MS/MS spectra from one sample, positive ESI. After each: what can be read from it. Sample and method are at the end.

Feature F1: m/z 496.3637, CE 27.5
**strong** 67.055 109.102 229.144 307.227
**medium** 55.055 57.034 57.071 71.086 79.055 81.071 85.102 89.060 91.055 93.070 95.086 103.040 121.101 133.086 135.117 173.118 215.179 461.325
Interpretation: C28H50NO6+; most likely C28H46O6 as [M+NH4]+. No structure assigned. Confidence 0.98.
Annotated peaks: 55.055: C4H7+; 57.034: C3H5O+; 57.071: C4H9+; 67.055: C5H7+; 71.086: C5H11+; 79.055: C6H7+; 81.071: C6H9+; 85.102: C6H13+; 91.055: C7H7+; 93.070: C7H9+; 95.086: C7H11+; 103.040: C4H7O3+; 109.102: C8H13+; 121.101: C9H13+; 135.117: C10H15+; 173.118: C9H17O3+; 215.179: C16H23+; 229.144: C12H21O4+; 307.227: C19H31O3+

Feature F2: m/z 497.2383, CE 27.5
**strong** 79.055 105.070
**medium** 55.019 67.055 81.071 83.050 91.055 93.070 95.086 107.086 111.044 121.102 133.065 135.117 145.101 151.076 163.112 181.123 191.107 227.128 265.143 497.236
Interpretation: Ion formula C25H37O10+; adduct and structure open. Confidence 0.98.
Annotated peaks: 55.019: C3H3O+; 67.055: C5H7+; 79.055: C6H7+; 81.071: C6H9+; 83.050: C5H7O+; 91.055: C7H7+; 93.070: C7H9+; 95.086: C7H11+; 105.070: C8H9+; 107.086: C8H11+; 111.044: C6H7O2+; 121.102: C9H13+; 133.065: C9H9O+; 135.117: C10H15+; 145.101: C11H13+; 151.076: C9H11O2+; 163.112: C11H15O+; 181.123: C11H17O2+; 191.107: C12H15O2+; 227.128: C12H19O4+; 265.143: C15H21O4+; 497.236: C25H37O10+ (precursor)

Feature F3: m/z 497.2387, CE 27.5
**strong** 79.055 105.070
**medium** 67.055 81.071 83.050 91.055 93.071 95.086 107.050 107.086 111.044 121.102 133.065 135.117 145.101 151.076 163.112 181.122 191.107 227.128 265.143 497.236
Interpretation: Ion formula C25H37O10+; adduct and structure open. Confidence 0.98.
Annotated peaks: 67.055: C5H7+; 79.055: C6H7+; 81.071: C6H9+; 83.050: C5H7O+; 91.055: C7H7+; 93.071: C7H9+; 95.086: C7H11+; 105.070: C8H9+; 107.050: C7H7O+; 107.086: C8H11+; 111.044: C6H7O2+; 121.102: C9H13+; 133.065: C9H9O+; 135.117: C10H15+; 145.101: C11H13+; 151.076: C9H11O2+; 163.112: C11H15O+; 181.122: C11H17O2+; 191.107: C12H15O2+; 227.128: C12H19O4+; 265.143: C15H21O4+; 497.236: C25H37O10+ (precursor)

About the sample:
Organism listed for the study: Lycium chinense
Acquired on: Q Exactive
Study: Reference metabolome of Lycium chinense, several tissues, redundant spectra removed
